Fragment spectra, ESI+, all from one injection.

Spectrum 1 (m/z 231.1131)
120.0813 (5), 130.0639 (19, C9H8N+ indolylmethyl (quinolinium)), 143.0729 (22, C10H9N+•), 144.0788 (6), 146.0603 (5, C9H8NO+ (C4H7NO lost)), 154.0668 (6), 156.0799 (4, C11H10N+ (C2H5NO2 lost)), 157.0876 (8), 158.0961 (100, C11H12N+ (C2H3NO2 lost)), 159.0988 (16), 166.0651 (4), 167.0732 (5), 168.0820 (17), 185.1091 (5), 188.0684 (22), 214.0863 (47, C13H12NO2+ (NH3 lost)), 215.0903 (4), 231.1123 (32, precursor)
Assignment: Neutral formula C13H14N2O2 ([M+H]+); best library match Tetrahydroharman-3-carboxylic acid, SMILES CC1NC(C(=O)O)Cc2c1[nH]c1ccccc21. Retention 1.7 min.

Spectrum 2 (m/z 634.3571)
84.0809 (7, C5H10N+), 129.1017 (26, C6H13N2O+), 130.0503 (3), 136.0755 (5, C8H10NO+), 137.0758 (3), 147.0766 (17, C5H11N2O3+), 210.1628 (4), 227.1031 (4), 244.1286 (96), 245.1334 (14), 256.1671 (6), 292.1689 (8, C20H22NO+), 328.1674 (4), 343.2010 (13, C20H27N2O3+), 344.2017 (4), 391.2341 (22), 392.2388 (3), 634.3581 (100, precursor)
Assignment: C30H48N7O8+; most likely C30H47N7O8 as [M+H]+. No structure assigned. Likely class: Carboxylic acids and derivatives. Retention 1.7 min.
Chance of each structure for C30H47N7O8 [M+H]+: CC(C)C(NC(=O)C(CCCCN)NC(=O)C(N)Cc1ccc(O)cc1)C(=O)N1CCCC1C(=O)NC(CCC(N)=O)C(=O)O (in silico) (21%); CC(C)C(NC(=O)C(Cc1ccc(O)cc1)NC(=O)C(N)CCCCN)C(=O)N1CCCC1C(=O)NC(CCC(N)=O)C(=O)O (in silico) (4%); something else (75%)

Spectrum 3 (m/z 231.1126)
130.0654 (11, C9H8N+ indolylmethyl (quinolinium)), 143.0717 (19, C10H9N+•), 144.0803 (9, C10H10N+ (C3H5NO2 lost)), 146.0610 (5), 154.0644 (11, C11H8N+ (C2H7NO2 lost)), 155.0719 (3), 156.0806 (4, C11H10N+ (C2H5NO2 lost)), 157.0901 (6), 158.0957 (100, C11H12N+ (C2H3NO2 lost)), 159.0967 (12), 167.0743 (4), 168.0796 (20, C12H10N+ (CH5NO2 lost)), 169.0899 (3), 185.1057 (3, C12H13N2+ (CH2O2 lost)), 188.0710 (23, C11H10NO2+ (C2H5N lost)), 214.0852 (40, C13H12NO2+ (NH3 lost)), 215.0867 (3), 231.1113 (27, precursor)
Assignment: Level 2: Tetrahydroharman-3-carboxylic acid | C13H14N2O2 | [M+H]+ | CC1NC(C(=O)O)Cc2c1[nH]c1ccccc21. Retention 1.7 min.

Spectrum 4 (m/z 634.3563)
84.0793 (4), 129.1027 (48, C6H13N2O+), 130.0483 (10), 130.1040 (7), 136.0742 (17, C6H8N4+•), 147.0772 (25), 148.0817 (4), 181.0964 (5, C9H13N2O2+), 210.1582 (5), 227.1017 (4, C10H15N2O4+), 244.1299 (100, C11H14N7+), 245.1329 (11), 256.1658 (15), 275.1335 (5, C10H19N4O5+), 292.1649 (12, C15H22N3O3+), 343.2007 (21, C20H27N2O3+), 391.2321 (13), 634.3580 (85, precursor)
Assignment: C30H48N7O8+; most likely C30H47N7O8 as [M+H]+. No structure assigned. Likely class: Carboxylic acids and derivatives. Retention 1.7 min.
Chance of each structure for C30H47N7O8 [M+H]+: CC(C)C(NC(=O)C(CCCCN)NC(=O)C(N)Cc1ccc(O)cc1)C(=O)N1CCCC1C(=O)NC(CCC(N)=O)C(=O)O (in silico) (21%); CC(C)C(NC(=O)C(Cc1ccc(O)cc1)NC(=O)C(N)CCCCN)C(=O)N1CCCC1C(=O)NC(CCC(N)=O)C(=O)O (in silico) (4%); something else (75%)

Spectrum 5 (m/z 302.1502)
84.0772 (2), 85.0846 (2), 86.0959 (8, C5H12N+), 115.0820 (2), 116.0732 (4), 120.0798 (3, C8H10N+), 125.0706 (2, C6H9N2O+), 130.0654 (6, C9H8N+), 146.0614 (3), 157.1317 (7), 159.0903 (5, C10H11N2+), 185.1274 (4), 188.0710 (22, C11H10NO2+), 197.1253 (2), 205.0975 (32, C11H13N2O2+ (C5H7NO lost)), 206.1008 (4), 256.1498 (5), 302.1503 (100, precursor)
Assignment: C16H20N3O3+; most likely C16H19N3O3 as [M+H]+. No structure assigned. Likely class: Carboxylic acids and derivatives. Retention 1.7 min.
Chance of each structure for C16H19N3O3 [M+H]+: prolyltryptophan, O=C(O)C(Cc1c[nH]c2ccccc12)NC(=O)C1CCCN1 (41%); something else (59%)

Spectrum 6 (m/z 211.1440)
86.0968 (11, C5H12N+), 87.0941 (4), 91.0434 (4), 98.0579 (4), 114.0901 (21, C6H12NO+ (C5H7NO lost)), 123.9754 (6), 126.1221 (4), 132.0564 (3, C9H8O+•), 136.0712 (5), 138.1277 (27, C9H16N+ (C2H3NO2 lost)), 154.0659 (3), 159.0080 (6), 160.0131 (4), 168.0803 (4), 173.1194 (4), 176.1142 (4), 183.1491 (3, C10H19N2O+ (CO lost)), 211.1437 (100, precursor)
Assignment: Cyclo(proline-leucine), CC(C)CC1NC(=O)C2CCCN2C1=O or a close isomer (C11H18N2O2, [M+H]+). Retention 1.8 min.
Chance of each structure for C11H18N2O2 [M+H]+: Cyclo(proline-leucine), CC(C)CC1NC(=O)C2CCCN2C1=O (39%); CCCCC1NC(=O)C2CCCN2C1=O (4%); something else (57%)

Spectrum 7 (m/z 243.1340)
84.0438 (53, C4H6NO+), 86.0966 (99, C5H12N+), 91.0535 (6, C7H7+), 102.0546 (8, C4H8NO2+), 118.0632 (5), 120.0790 (7), 125.0745 (4), 129.0650 (16, C5H9N2O2+), 130.0531 (5), 130.0683 (5), 150.0585 (4), 162.9960 (6), 181.1012 (7), 197.0961 (8), 197.1272 (100, C10H17N2O2+ (CH2O2 lost)), 198.1272 (6), 198.1493 (9), 225.1237 (31, C11H17N2O3+ (H2O lost))
Assignment: C11H19N2O4+; most likely C11H18N2O4 as [M+H]+. No structure assigned. Retention 1.9 min.
Chance of each structure for C11H18N2O4 [M+H]+: 3-(5-butan-2-yl-3,6-dioxopiperazin-2-yl)propanoic acid, CCC(C)C1NC(=O)C(CCC(=O)O)NC1=O (7%); PyroglutamylIsoleucine, CCC(C)C(NC(=O)C1CCC(=O)N1)C(=O)O (6%); Pyroglutamylleucine, CC(C)CC(NC(=O)C1CCC(=O)N1)C(=O)O (5%); something else (82%)

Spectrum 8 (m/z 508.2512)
83.0599 (2), 86.0962 (10, C5H12N+), 87.1001 (1), 110.0711 (47, C5H8N3+), 111.0745 (3), 120.0790 (2), 169.0631 (2), 181.1082 (2), 209.1036 (2, C9H13N4O2+), 227.1139 (13, C9H15N4O3+), 228.1162 (3), 263.1444 (2, C8H19N6O4+), 391.2096 (7), 419.2025 (14, C19H27N6O5+ (C3H7NO2 lost)), 420.2013 (2), 437.2060 (3), 490.2410 (3, C22H32N7O6+ (H2O lost)), 508.2516 (100, precursor)
Assignment: C22H34N7O7+; most likely C22H33N7O7 as [M+H]+. No structure assigned. Likely class: Polypeptides. Retention 2.0 min.
Chance of each structure for C22H33N7O7 [M+H]+: CCC(C)C(NC(=O)CNC(=O)C1CCC(=O)N1)C(=O)NC(Cc1cnc[nH]1)C(=O)NC(C)C(=O)O (in silico) (21%); something else (79%)

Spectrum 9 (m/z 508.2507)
83.0590 (3), 86.0961 (10, C5H12N+), 93.0436 (2), 110.0707 (59, C5H8N3+), 111.0711 (3), 138.0650 (1), 156.0755 (2), 181.1066 (2), 209.1030 (2), 227.1137 (16, C9H15N4O3+), 340.1983 (1), 391.2078 (9, C18H27N6O4+), 392.2135 (2), 419.2024 (14, C19H27N6O5+ (C3H7NO2 lost)), 420.2053 (3), 437.2072 (3), 490.2409 (2), 508.2512 (100, precursor)
Assignment: C22H34N7O7+; most likely C22H33N7O7 as [M+H]+. No structure assigned. Likely class: Polypeptides. Retention 2.0 min.
Chance of each structure for C22H33N7O7 [M+H]+: CCC(C)C(NC(=O)CNC(=O)C1CCC(=O)N1)C(=O)NC(Cc1cnc[nH]1)C(=O)NC(C)C(=O)O (in silico) (21%); something else (79%)

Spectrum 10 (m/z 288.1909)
84.0801 (3), 86.0957 (100, C5H12N+), 87.0990 (4), 118.0853 (9, C5H12NO2+), 120.0789 (3), 128.1068 (5, C7H14NO+), 129.1009 (21, C6H13N2O+), 130.0646 (7, C9H8N+), 130.1078 (2), 132.1060 (2), 136.0747 (3), 143.1172 (10, C7H15N2O+), 157.0975 (9, C7H13N2O2+), 171.1121 (18, C8H15N2O2+), 172.1177 (2), 175.1063 (23, C7H15N2O3+), 245.1277 (2), 288.1926 (5, precursor)
Assignment: C13H26N3O4+; most likely C13H25N3O4 as [M+H]+. No structure assigned. Retention 2.0 min.
Chance of each structure for C13H25N3O4 [M+H]+: Gly-Val-Leu, CC(C)CC(NC(=O)C(NC(=O)CN)C(C)C)C(=O)O (10%); Gly-Leu-Val, CC(C)CC(NC(=O)CN)C(=O)NC(C(=O)O)C(C)C (8%); Leu-Gly-Val, CC(C)CC(N)C(=O)NCC(=O)NC(C(=O)O)C(C)C (7%); Gly-Ile-Val, CCC(C)C(NC(=O)CN)C(=O)NC(C(=O)O)C(C)C (6%); Gly-Val-Ile, CCC(C)C(NC(=O)C(NC(=O)CN)C(C)C)C(=O)O (5%); something else (64%)

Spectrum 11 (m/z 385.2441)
84.0431 (4), 86.0949 (15), 101.0704 (4), 110.0716 (18, C5H8N3+), 155.0923 (8, C6H11N4O+), 169.1331 (20, C9H17N2O+), 183.1494 (21, C10H19N2O+), 189.1227 (12, C8H17N2O3+), 195.1466 (4), 197.1288 (32, C10H17N2O2+), 211.1436 (15, C11H19N2O2+), 217.1191 (5), 286.1743 (100, C13H24N3O4+ (C5H9NO lost)), 287.1782 (11), 310.2126 (13, C16H28N3O3+ (C2H5NO2 lost)), 315.1492 (5), 363.1737 (11), 385.2438 (64, precursor)
Assignment: C18H33N4O5+; most likely C18H32N4O5 as [M+H]+. No structure assigned. Retention 2.1 min.
Chance of each structure for C18H32N4O5 [M+H]+: CC(C)CC(NC(=O)C1CCCN1C(=O)C(N)C(C)C)C(=O)NCC(=O)O (in silico) (15%); CCC(C)C(NC(=O)C1CCCN1C(=O)C(N)C(C)C)C(=O)NCC(=O)O (in silico) (4%); something else (81%)

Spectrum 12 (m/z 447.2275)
84.0806 (17, C5H10N+), 86.0958 (69, C5H12N+), 104.0524 (46, C4H10NS+), 110.0709 (34, C5H8N3+), 129.1016 (14, C6H13N2O+), 155.0930 (14, C6H11N4O+), 181.0973 (27, C9H13N2O2+), 183.1492 (29, C10H19N2O+), 201.1056 (15, C9H17N2OS+), 211.1432 (24, C11H19N2O2+), 219.1350 (14, C12H17N3O+•), 229.1013 (41), 247.1114 (19, C10H19N2O3S+), 316.1884 (99), 342.1839 (74, C16H28N3O3S+), 379.6845 (16), 419.7206 (36), 447.2273 (100, precursor)
Assignment: C19H35N4O6S+; most likely C19H34N4O6S as [M+H]+. No structure assigned. Retention 2.2 min.

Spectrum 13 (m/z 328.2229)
86.0961 (3), 120.0803 (1), 136.0751 (6, C8H10NO+), 169.1336 (8, C9H17N2O+), 183.1503 (1), 185.1645 (2), 197.1284 (13, C10H17N2O2+), 198.1306 (1), 213.1586 (1), 229.1545 (100, C11H21N2O3+ (C5H9NO lost)), 230.1579 (9), 328.2227 (19, precursor)
Assignment: C16H30N3O4+; most likely C16H29N3O4 as [M+H]+. No structure assigned. Likely class: Carboxylic acids and derivatives. Retention 2.3 min.
Chance of each structure for C16H29N3O4 [M+H]+: Diprotin B, CC(C)CC(NC(=O)C1CCCN1C(=O)C(N)C(C)C)C(=O)O (50%); CCC(C)C(NC(=O)C1CCCN1C(=O)C(N)C(C)C)C(=O)O (31%); something else (19%)

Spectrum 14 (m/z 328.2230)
84.0436 (2), 84.0800 (4), 86.0953 (5, C5H12N+), 104.0535 (2), 120.0804 (3), 126.0549 (1), 129.1008 (2), 136.0759 (3), 139.1214 (3), 167.1174 (3), 169.1335 (10, C9H17N2O+), 195.1126 (8, C10H15N2O2+), 197.1275 (12, C10H17N2O2+), 198.1312 (1), 229.1544 (100, C11H21N2O3+ (C5H9NO lost)), 230.1578 (8), 244.1657 (1), 328.2226 (18, precursor)
Assignment: C16H30N3O4+; most likely C16H29N3O4 as [M+H]+. No structure assigned. Likely class: Carboxylic acids and derivatives. Retention 2.3 min.
Chance of each structure for C16H29N3O4 [M+H]+: Diprotin B, CC(C)CC(NC(=O)C1CCCN1C(=O)C(N)C(C)C)C(=O)O (50%); CCC(C)C(NC(=O)C1CCCN1C(=O)C(N)C(C)C)C(=O)O (31%); something else (19%)

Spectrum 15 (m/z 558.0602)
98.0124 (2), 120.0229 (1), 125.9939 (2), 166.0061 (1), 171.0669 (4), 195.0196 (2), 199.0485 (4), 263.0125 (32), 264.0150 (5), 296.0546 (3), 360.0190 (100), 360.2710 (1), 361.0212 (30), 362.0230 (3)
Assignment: Not annotated. Retention 2.6 min.

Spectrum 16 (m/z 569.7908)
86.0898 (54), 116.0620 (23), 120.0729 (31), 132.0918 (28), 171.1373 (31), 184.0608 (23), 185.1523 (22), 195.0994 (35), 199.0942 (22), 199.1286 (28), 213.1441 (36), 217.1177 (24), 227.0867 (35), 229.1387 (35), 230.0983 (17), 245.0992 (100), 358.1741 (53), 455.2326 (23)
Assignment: Unknown. Retention 2.9 min.

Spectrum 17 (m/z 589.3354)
86.0976 (6), 116.0670 (9), 120.0815 (12), 134.0226 (7, C7H4NO2+), 151.0482 (24, C5H5N5O+•), 163.0493 (13, C8H7N2O2+), 184.0766 (10), 215.1376 (9, C10H19N2O3+), 219.1119 (22, C12H15N2O2+), 229.1557 (28, C14H19N3+•), 230.1147 (5), 236.1400 (38), 237.1478 (5, C14H21O3+), 245.1126 (4), 264.1351 (41), 265.1404 (6), 326.2074 (100, C16H28N3O4+), 327.2112 (13)
Assignment: C29H45N6O7+; most likely C29H44N6O7 as [M+H]+. No structure assigned. Retention 3.0 min.

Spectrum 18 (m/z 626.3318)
116.0705 (20, C5H10NO2+), 160.0512 (25, C10H8O2+•), 178.0615 (27, C8H8N3O2+), 183.1499 (39), 188.0461 (21, C11H8O3+•), 206.0558 (21, C9H8N3O3+), 211.1445 (82, C11H19N2O2+), 212.1480 (8), 229.1558 (13, C14H19N3+•), 273.1350 (95), 274.1369 (10), 301.1300 (68), 302.1344 (10), 326.2083 (100), 327.2114 (16), 398.1839 (90, C22H26N2O5+•), 399.1860 (21), 511.2676 (20)
Assignment: C31H44N7O7+; most likely C31H43N7O7 as [M+H]+. No structure assigned. Likely class: Carboxylic acids and derivatives. Retention 3.2 min.

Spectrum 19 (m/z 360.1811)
103.0379 (25, C4H7O3+), 155.0713 (14), 156.0805 (32, C11H10N+), 167.0713 (15), 168.0800 (23, C12H10N+), 180.0801 (15, C13H10N+), 185.0837 (12, C12H11NO+•), 214.0856 (14, C13H12NO2+), 254.1548 (12), 258.1487 (19, C16H20NO2+), 270.1490 (70, C17H20NO2+ (C3H6O3 lost)), 282.1496 (59, C18H20NO2+ (C2H6O3 lost)), 296.1653 (13, C19H22NO2+ (CH2O2 + H2O lost)), 300.1596 (84, C18H22NO3+ (C2H4O2 lost)), 301.1663 (11, C18H23NO3+•), 314.1780 (20), 324.1595 (18, C20H22NO3+ (2 H2O lost)), 360.1799 (100, precursor)
Assignment: C20H26NO5+; most likely C20H25NO5 as [M+H]+. No structure assigned. Retention 3.2 min.

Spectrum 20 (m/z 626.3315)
116.0721 (12), 160.0512 (26, C10H8O2+•), 178.0621 (45, C10H10O3+•), 183.1508 (38), 188.0464 (24, C11H8O3+•), 206.0562 (31, C9H8N3O3+), 211.1448 (36), 212.1499 (7), 229.1533 (10, C11H21N2O3+), 273.1346 (100, C14H17N4O2+), 274.1373 (13), 301.1289 (58), 302.1265 (10), 326.2079 (61), 327.2140 (17), 398.1842 (52), 399.1843 (9), 511.2647 (11)
Assignment: C31H44N7O7+; most likely C31H43N7O7 as [M+H]+. No structure assigned. Likely class: Carboxylic acids and derivatives. Retention 3.2 min.

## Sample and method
Species named by the depositors: Homo sapiens
Acquired on: maXis
Study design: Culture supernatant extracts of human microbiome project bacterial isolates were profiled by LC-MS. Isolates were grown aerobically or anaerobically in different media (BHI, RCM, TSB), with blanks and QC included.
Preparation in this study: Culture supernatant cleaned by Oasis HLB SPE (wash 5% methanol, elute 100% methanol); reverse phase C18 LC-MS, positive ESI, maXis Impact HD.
Extract: SPE, 100% methanol elution
Medium: tryptic soy broth
Method: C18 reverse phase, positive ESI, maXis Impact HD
Strain: Streptococcus sp. ACS2
Material: culture supernatant
Setting: aerobic
Dataset: HMP cultures full set
Repository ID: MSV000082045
